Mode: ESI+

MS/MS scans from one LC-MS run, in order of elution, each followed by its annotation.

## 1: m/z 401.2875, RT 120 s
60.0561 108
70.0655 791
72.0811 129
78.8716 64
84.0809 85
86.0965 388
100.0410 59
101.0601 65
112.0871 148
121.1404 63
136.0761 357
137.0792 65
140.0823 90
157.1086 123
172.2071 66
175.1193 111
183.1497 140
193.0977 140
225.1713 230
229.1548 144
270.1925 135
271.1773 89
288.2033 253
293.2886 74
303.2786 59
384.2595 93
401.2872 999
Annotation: Likely formula C18H36N6O4 ([M+H]+, ion C18H37N6O4+). Confidence 0.96.
Annotated peaks: 70.0655: C4H8N+; 72.0811: C4H10N+; 84.0809: C5H10N+; 86.0965: C5H12N+; 101.0601: C5H9O2+; 112.0871: C5H10N3+; 136.0761: C8H10NO+; 140.0823: C6H10N3O+; 157.1086: C6H13N4O+; 172.2071: C11H26N+; 175.1193: C6H15N4O2+; 183.1497: C10H19N2O+; 193.0977: C10H13N2O2+; 225.1713: C11H21N4O+; 229.1548: C11H21N2O3+; 270.1925: C12H24N5O2+; 271.1773: C12H23N4O3+; 288.2033: C12H26N5O3+; 401.2872: C18H37N6O4+ (precursor)

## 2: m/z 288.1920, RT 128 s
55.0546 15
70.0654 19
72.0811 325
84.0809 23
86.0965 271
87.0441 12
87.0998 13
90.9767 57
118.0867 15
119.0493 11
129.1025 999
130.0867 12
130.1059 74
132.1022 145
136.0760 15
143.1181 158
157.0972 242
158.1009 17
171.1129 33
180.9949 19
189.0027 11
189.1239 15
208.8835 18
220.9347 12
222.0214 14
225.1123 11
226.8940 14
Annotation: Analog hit: ValylIsoleucine | CCC(C)C(NC(=O)C(N)C(C)C)C(=O)O | [M+H]+ | delta +57.0215 | +C2H3NO. Likely C13H25N3O4, observed as [M+H]+. Treat the relationship as a lead only.
Annotated peaks: 55.0546: C4H7+; 70.0654: C4H8N+; 72.0811: C4H10N+; 84.0809: C5H10N+; 86.0965: C5H12N+; 129.1025: C6H13N2O+; 132.1022: C6H14NO2+; 143.1181: C7H15N2O+; 189.1239: C8H17N2O3+ (C5H9NO lost)

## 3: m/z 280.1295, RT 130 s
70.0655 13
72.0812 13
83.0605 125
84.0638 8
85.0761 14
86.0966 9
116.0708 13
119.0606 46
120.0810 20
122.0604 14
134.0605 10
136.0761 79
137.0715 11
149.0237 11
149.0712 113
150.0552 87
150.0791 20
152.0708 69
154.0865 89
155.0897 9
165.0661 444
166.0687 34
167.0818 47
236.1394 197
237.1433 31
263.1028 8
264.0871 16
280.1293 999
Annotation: Tentative composition C13H18N3O4+. Another ion of the same compound would help confirm this. Confidence 0.53.
Annotated peaks: 83.0605: C4H7N2+; 119.0606: C7H7N2+; 120.0810: C8H10N+; 136.0761: C8H10NO+; 149.0712: C8H9N2O+; 150.0552: C8H8NO2+; 152.0708: C8H10NO2+; 154.0865: C8H12NO2+; 165.0661: C8H9N2O2+; 167.0818: C8H11N2O2+; 236.1394: C12H18N3O2+ (CO2 lost); 280.1293: C13H18N3O4+ (precursor)

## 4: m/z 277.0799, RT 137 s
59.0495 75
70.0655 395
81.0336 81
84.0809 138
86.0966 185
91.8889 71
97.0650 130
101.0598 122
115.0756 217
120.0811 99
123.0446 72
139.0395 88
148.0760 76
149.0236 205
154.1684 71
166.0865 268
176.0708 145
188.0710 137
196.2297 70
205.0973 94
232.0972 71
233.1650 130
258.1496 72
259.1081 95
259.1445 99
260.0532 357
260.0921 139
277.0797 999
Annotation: The ion is C11H14N2NaO5+. Another ion of the same compound would help confirm this. Confidence 0.98.
Annotated peaks: 59.0495: C3H7O+; 70.0655: C4H8N+; 81.0336: C5H5O+; 84.0809: C5H10N+; 86.0966: C5H12N+; 97.0650: C6H9O+; 101.0598: C5H9O2+; 115.0756: C6H11O2+; 120.0811: C8H10N+; 123.0446: C7H7O2+; 139.0395: C7H7O3+; 148.0760: C9H10NO+; 149.0236: C8H5O3+; 166.0865: C9H12NO2+; 176.0708: C10H10NO2+; 188.0710: C11H10NO2+ (H4NNaO3 lost); 260.0532: C11H11NNaO5+ (NH3 lost); 277.0797: C11H14N2NaO5+ (precursor)

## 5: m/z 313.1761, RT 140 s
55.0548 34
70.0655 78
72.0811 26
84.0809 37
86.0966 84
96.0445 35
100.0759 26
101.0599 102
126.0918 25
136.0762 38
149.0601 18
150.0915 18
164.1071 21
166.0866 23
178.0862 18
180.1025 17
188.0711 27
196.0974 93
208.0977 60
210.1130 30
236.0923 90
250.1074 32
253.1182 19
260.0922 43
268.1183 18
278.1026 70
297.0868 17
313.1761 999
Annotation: The ion is C15H25N2O5+. Another ion of the same compound would help confirm this. Confidence 0.93.
Annotated peaks: 55.0548: C4H7+; 70.0655: C4H8N+; 72.0811: C4H10N+; 84.0809: C5H10N+; 86.0966: C5H12N+; 96.0445: C5H6NO+; 100.0759: C5H10NO+; 101.0599: C5H9O2+; 126.0918: C7H12NO+; 136.0762: C8H10NO+; 149.0601: C9H9O2+; 150.0915: C9H12NO+; 164.1071: C10H14NO+; 166.0866: C9H12NO2+; 178.0862: C10H12NO2+; 180.1025: C10H14NO2+; 196.0974: C10H14NO3+; 208.0977: C11H14NO3+; 210.1130: C11H16NO3+; 236.0923: C12H14NO4+ (C3H11NO lost); 250.1074: C13H16NO4+ (C2H9NO lost); 253.1182: C12H17N2O4+ (C3H8O lost); 268.1183: C13H18NO5+ (C2H7N lost); 313.1761: C15H25N2O5+ (precursor)

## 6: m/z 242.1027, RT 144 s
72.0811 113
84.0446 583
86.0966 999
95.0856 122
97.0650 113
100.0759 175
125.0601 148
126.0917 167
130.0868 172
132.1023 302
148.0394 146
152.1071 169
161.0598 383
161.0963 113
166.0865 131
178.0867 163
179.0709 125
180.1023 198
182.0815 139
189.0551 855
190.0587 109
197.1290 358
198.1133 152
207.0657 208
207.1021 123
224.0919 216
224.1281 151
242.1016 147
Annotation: The ion is C11H16NO5+. Confidence 0.99.
Possible structures for C11H15NO5 [M+H]+ (probability): 2-[[(2E,4E)-hexa-2,4-dienoyl]amino]pentanedioic acid, CC=CC=CC(=O)NC(CCC(=O)O)C(=O)O (0.28); something else (0.72)
Annotated peaks: 72.0811: C4H10N+; 84.0446: C4H6NO+; 86.0966: C5H12N+; 95.0856: C7H11+; 97.0650: C6H9O+; 100.0759: C5H10NO+; 125.0601: C7H9O2+; 126.0917: C7H12NO+; 130.0868: C6H12NO2+; 148.0394: C8H6NO2+ (C3H10O3 lost); 152.1071: C9H14NO+ (C2H2O4 lost); 161.0598: C10H9O2+ (CH7NO3 lost); 166.0865: C9H12NO2+ (C2H4O3 lost); 178.0867: C10H12NO2+ (CH2O2 + H2O lost); 179.0709: C10H11O3+ (CH5NO2 lost); 180.1023: C10H14NO2+ (CH2O3 lost); 182.0815: C9H12NO3+ (C2H4O2 lost); 189.0551: C11H9O3+ (2 H2O + NH3 lost); 198.1133: C10H16NO3+ (CO2 lost); 207.0657: C11H11O4+ (H2O + NH3 lost); 224.0919: C11H14NO4+ (H2O lost); 242.1016: C11H16NO5+ (precursor)

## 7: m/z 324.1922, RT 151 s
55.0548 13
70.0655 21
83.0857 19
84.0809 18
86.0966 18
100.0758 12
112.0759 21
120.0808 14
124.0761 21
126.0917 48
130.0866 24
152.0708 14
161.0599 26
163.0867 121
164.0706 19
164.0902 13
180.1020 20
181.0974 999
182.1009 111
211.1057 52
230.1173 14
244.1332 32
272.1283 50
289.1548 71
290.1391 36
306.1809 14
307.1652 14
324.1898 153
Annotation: Tentative composition C16H26N3O4+. Another ion of the same compound would help confirm this. Confidence 0.71.
Annotated peaks: 126.0917: C7H12NO+; 163.0867: C9H11N2O+; 181.0974: C9H13N2O2+; 289.1548: C16H21N2O3+ (H2O + NH3 lost); 324.1898: C16H26N3O4+ (precursor)

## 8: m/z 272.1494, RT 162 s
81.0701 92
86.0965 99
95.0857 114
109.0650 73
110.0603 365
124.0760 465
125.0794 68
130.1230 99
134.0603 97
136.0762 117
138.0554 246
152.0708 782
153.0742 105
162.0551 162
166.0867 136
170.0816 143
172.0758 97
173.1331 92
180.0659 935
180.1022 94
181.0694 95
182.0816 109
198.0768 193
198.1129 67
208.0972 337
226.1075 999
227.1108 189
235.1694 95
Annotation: Likely formula C13H21NO5 ([M+H]+, ion C13H22NO5+). Confidence 0.92.
Annotated peaks: 81.0701: C6H9+; 86.0965: C5H12N+; 95.0857: C7H11+; 109.0650: C7H9O+; 110.0603: C6H8NO+; 124.0760: C7H10NO+; 130.1230: C7H16NO+; 134.0603: C8H8NO+; 136.0762: C8H10NO+; 138.0554: C7H8NO2+; 152.0708: C8H10NO2+; 166.0867: C9H12NO2+; 170.0816: C8H12NO3+; 172.0758: C11H10NO+; 180.1022: C10H14NO2+ (C3H8O3 lost); 182.0816: C9H12NO3+ (C4H10O2 lost); 198.0768: C9H12NO4+ (C4H10O lost); 198.1129: C10H16NO3+ (C3H6O2 lost); 208.0972: C11H14NO3+ (C2H8O2 lost); 226.1075: C11H16NO4+ (C2H6O lost)

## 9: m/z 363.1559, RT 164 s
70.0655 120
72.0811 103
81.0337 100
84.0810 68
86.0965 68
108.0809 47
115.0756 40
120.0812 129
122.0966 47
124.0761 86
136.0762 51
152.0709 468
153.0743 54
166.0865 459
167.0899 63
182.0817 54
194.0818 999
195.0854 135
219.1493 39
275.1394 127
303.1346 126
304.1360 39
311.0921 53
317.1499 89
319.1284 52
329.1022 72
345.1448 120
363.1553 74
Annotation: Likely formula C18H22N2O6 ([M+H]+, ion C18H23N2O6+). Confidence 0.95.
Annotated peaks: 70.0655: C4H8N+; 72.0811: C4H10N+; 81.0337: C5H5O+; 84.0810: C5H10N+; 86.0965: C5H12N+; 108.0809: C7H10N+; 120.0812: C8H10N+; 122.0966: C8H12N+; 124.0761: C7H10NO+; 136.0762: C8H10NO+; 152.0709: C8H10NO2+; 166.0865: C9H12NO2+; 182.0817: C9H12NO3+; 194.0818: C10H12NO3+; 275.1394: C15H19N2O3+ (C3H4O3 lost); 303.1346: C16H19N2O4+ (C2H4O2 lost); 317.1499: C17H21N2O4+ (CH2O2 lost); 345.1448: C18H21N2O5+ (H2O lost); 363.1553: C18H23N2O6+ (precursor)

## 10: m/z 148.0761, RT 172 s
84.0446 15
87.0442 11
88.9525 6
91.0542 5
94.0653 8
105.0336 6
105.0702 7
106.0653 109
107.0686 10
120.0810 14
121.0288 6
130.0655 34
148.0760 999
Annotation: The ion is C9H10NO+. Confidence 1.00.
Annotated peaks: 84.0446: C4H6NO+ (C5H4 lost); 91.0542: C7H7+ (C2H3NO lost); 94.0653: C6H8N+ (C3H2O lost); 105.0336: C7H5O+ (C2H5N lost); 105.0702: C8H9+ (HNCO lost); 106.0653: C7H8N+ (C2H2O lost); 120.0810: C8H10N+ (CO lost); 130.0655: C9H8N+ (H2O lost); 148.0760: C9H10NO+ (precursor)

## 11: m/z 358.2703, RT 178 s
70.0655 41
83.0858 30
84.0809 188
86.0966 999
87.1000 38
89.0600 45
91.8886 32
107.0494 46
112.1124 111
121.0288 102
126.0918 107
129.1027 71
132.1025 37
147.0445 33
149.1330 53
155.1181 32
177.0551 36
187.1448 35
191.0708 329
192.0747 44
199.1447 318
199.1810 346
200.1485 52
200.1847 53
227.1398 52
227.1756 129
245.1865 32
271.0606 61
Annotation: Likely formula C18H35N3O4 ([M+H]+, ion C18H36N3O4+). Confidence 0.94.
Possible structures for C18H35N3O4 [M+H]+ (probability): Leu-leu-leu, CC(C)CC(N)C(=O)NC(CC(C)C)C(=O)NC(CC(C)C)C(=O)O (0.13); something else (0.87)
Annotated peaks: 70.0655: C4H8N+; 84.0809: C5H10N+; 86.0966: C5H12N+; 107.0494: C7H7O+; 112.1124: C7H14N+; 121.0288: C7H5O2+; 126.0918: C7H12NO+; 129.1027: C6H13N2O+; 149.1330: C11H17+; 191.0708: C11H11O3+; 199.1447: C10H19N2O2+; 199.1810: C11H23N2O+; 227.1398: C11H19N2O3+; 227.1756: C12H23N2O2+

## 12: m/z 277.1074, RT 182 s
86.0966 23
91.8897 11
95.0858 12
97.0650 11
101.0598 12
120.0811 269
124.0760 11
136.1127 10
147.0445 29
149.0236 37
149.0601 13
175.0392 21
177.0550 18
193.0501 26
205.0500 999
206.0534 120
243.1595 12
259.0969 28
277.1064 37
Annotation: The ion is best explained as C15H17O5+.
Annotated peaks: 205.0500: C11H9O4+ (C4H8O lost); 277.1064: C15H17O5+ (precursor)

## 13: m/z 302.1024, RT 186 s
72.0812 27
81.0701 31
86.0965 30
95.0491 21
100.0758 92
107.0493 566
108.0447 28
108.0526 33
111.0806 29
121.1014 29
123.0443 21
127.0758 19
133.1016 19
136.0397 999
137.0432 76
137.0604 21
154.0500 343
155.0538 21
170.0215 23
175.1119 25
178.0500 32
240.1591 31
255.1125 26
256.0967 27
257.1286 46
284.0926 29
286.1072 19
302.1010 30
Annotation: Likely formula C16H15NO5 ([M+H]+, ion C16H16NO5+). Likely class: Benzene and substituted derivatives. Confidence 0.96.
Annotated peaks: 100.0758: C5H10NO+; 107.0493: C7H7O+; 136.0397: C7H6NO2+; 154.0500: C7H8NO3+; 302.1010: C16H16NO5+ (precursor)

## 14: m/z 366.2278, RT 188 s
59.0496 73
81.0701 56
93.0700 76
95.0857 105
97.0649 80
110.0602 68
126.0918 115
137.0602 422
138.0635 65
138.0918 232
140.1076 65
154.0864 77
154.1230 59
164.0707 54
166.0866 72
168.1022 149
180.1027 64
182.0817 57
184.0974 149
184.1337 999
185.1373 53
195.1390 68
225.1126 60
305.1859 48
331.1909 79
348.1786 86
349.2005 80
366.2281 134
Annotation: Tentative composition C20H32NO5+. Confidence 0.84.
Annotated peaks: 59.0496: C3H7O+; 81.0701: C6H9+; 93.0700: C7H9+; 95.0857: C7H11+; 97.0649: C6H9O+; 110.0602: C6H8NO+; 126.0918: C7H12NO+; 137.0602: C8H9O2+; 138.0918: C8H12NO+; 140.1076: C8H14NO+; 154.0864: C8H12NO2+; 154.1230: C9H16NO+; 164.0707: C9H10NO2+; 166.0866: C9H12NO2+; 168.1022: C9H14NO2+; 180.1027: C10H14NO2+; 182.0817: C9H12NO3+; 184.0974: C9H14NO3+; 184.1337: C10H18NO2+; 195.1390: C12H19O2+; 225.1126: C12H17O4+; 331.1909: C20H27O4+ (H2O + NH3 lost); 349.2005: C20H29O5+ (NH3 lost); 366.2281: C20H32NO5+ (precursor)

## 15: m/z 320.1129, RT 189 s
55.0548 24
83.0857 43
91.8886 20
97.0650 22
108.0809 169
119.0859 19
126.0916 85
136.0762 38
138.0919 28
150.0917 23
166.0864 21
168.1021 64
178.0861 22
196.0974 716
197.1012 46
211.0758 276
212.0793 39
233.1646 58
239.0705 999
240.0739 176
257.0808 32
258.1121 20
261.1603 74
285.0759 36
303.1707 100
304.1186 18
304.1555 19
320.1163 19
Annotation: The ion is C16H18NO6+. Confidence 0.96.
Annotated peaks: 83.0857: C6H11+; 168.1021: C9H14NO2+; 196.0974: C10H14NO3+; 211.0758: C14H11O2+; 239.0705: C15H11O3+ (CH7NO3 lost); 320.1163: C16H18NO6+ (precursor)

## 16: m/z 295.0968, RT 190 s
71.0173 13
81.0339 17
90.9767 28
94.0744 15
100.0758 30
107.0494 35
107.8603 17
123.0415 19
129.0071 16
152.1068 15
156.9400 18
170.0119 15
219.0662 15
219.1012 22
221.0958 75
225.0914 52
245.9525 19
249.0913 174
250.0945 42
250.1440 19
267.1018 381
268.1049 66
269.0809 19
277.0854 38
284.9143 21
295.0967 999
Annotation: The ion is C18H15O4+. Confidence 1.00.
Annotated peaks: 81.0339: C5H5O+; 107.0494: C7H7O+; 221.0958: C16H13O+ (C2H2O3 lost); 225.0914: C15H13O2+ (C3H2O2 lost); 249.0913: C17H13O2+ (CH2O2 lost); 267.1018: C17H15O3+ (CO lost); 269.0809: C16H13O4+ (C2H2 lost); 277.0854: C18H13O3+ (H2O lost); 295.0967: C18H15O4+ (precursor)

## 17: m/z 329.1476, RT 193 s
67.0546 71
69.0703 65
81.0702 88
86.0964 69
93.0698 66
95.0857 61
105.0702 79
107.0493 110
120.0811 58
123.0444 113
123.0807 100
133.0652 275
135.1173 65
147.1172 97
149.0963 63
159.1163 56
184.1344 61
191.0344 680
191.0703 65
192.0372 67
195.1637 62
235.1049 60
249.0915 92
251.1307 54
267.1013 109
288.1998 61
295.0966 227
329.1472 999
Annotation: The ion is C16H22N2NaO4+. Another ion of the same compound would help confirm this. Confidence 0.96.
Annotated peaks: 67.0546: C5H7+; 69.0703: C5H9+; 81.0702: C6H9+; 86.0964: C5H12N+; 93.0698: C7H9+; 95.0857: C7H11+; 105.0702: C8H9+; 107.0493: C7H7O+; 120.0811: C8H10N+; 123.0444: C7H7O2+; 123.0807: C8H11O+; 133.0652: C9H9O+; 135.1173: C10H15+; 147.1172: C11H15+; 149.0963: C10H13O+; 159.1163: C12H15+; 184.1344: C10H18NO2+; 191.0344: C10H7O4+; 191.0703: C11H11O3+; 235.1049: C10H16N2NaO3+ (C6H6O lost); 329.1472: C16H22N2NaO4+ (precursor)

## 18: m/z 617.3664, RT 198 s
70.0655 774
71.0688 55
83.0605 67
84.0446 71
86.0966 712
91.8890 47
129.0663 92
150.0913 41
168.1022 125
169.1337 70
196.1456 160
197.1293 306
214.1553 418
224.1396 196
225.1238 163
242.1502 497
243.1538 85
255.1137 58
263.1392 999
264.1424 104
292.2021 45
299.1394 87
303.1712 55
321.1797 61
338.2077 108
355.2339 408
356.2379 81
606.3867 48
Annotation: Likely formula C31H48N6O7 ([M+H]+, ion C31H49N6O7+). Confidence 0.92.
Annotated peaks: 70.0655: C4H8N+; 83.0605: C4H7N2+; 84.0446: C4H6NO+; 86.0966: C5H12N+; 129.0663: C5H9N2O2+; 150.0913: C9H12NO+; 168.1022: C9H14NO2+; 169.1337: C9H17N2O+; 196.1456: C10H18N3O+; 197.1293: C10H17N2O2+; 214.1553: C10H20N3O2+; 224.1396: C11H18N3O2+; 225.1238: C11H17N2O3+; 242.1502: C11H20N3O3+; 255.1137: C15H15N2O2+; 263.1392: C14H19N2O3+; 292.2021: C16H26N3O2+; 299.1394: C17H19N2O3+; 303.1712: C17H23N2O3+; 338.2077: C17H28N3O4+; 355.2339: C17H31N4O4+

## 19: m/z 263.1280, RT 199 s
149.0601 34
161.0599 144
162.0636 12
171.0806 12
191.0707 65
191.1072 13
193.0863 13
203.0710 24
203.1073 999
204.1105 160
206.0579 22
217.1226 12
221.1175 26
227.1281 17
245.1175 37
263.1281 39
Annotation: The ion is C15H19O4+. Confidence 1.00.
Annotated peaks: 161.0599: C10H9O2+; 191.0707: C11H11O3+ (C4H8O lost); 203.1073: C13H15O2+ (C2H4O2 lost); 263.1281: C15H19O4+ (precursor)

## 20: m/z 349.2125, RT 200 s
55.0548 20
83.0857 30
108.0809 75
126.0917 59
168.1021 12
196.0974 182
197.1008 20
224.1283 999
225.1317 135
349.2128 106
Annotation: Best formula C19H28N2O4 as [M+H]+; not identified further.
Annotated peaks: 108.0809: C7H10N+; 126.0917: C7H12NO+; 196.0974: C10H14NO3+; 224.1283: C12H18NO3+; 349.2128: C19H29N2O4+ (precursor)

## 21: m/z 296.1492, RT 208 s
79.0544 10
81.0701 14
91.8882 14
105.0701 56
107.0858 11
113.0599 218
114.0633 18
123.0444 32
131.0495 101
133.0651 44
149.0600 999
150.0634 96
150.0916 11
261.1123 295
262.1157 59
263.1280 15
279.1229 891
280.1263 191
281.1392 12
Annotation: Likely formula C15H18O5 ([M+NH4]+, ion C15H22NO5+). Confidence 0.99.
Possible structures for C15H18O5 [M+NH4]+ (probability): CC(CC(=O)CC(C)c1ccc(C(=O)O)cc1)C(=O)O (in silico) (0.12); something else (0.88)
Annotated peaks: 105.0701: C8H9+; 113.0599: C6H9O2+; 131.0495: C9H7O+; 133.0651: C9H9O+; 149.0600: C9H9O2+; 261.1123: C15H17O4+ (H2O + NH3 lost); 279.1229: C15H19O5+ (NH3 lost)

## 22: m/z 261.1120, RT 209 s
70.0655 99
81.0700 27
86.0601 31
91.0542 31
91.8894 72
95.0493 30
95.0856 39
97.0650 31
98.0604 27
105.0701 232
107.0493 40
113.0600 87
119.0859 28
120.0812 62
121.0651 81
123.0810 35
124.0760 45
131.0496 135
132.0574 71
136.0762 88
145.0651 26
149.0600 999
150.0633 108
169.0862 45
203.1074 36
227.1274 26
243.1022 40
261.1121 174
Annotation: The ion is C15H17O4+. Confidence 1.00. Possibly an in-source product of 21.
Annotated peaks: 105.0701: C8H9+; 113.0600: C6H9O2+; 121.0651: C8H9O+; 131.0496: C9H7O+; 149.0600: C9H9O2+; 169.0862: C9H13O3+ (C6H4O lost); 261.1121: C15H17O4+ (precursor)
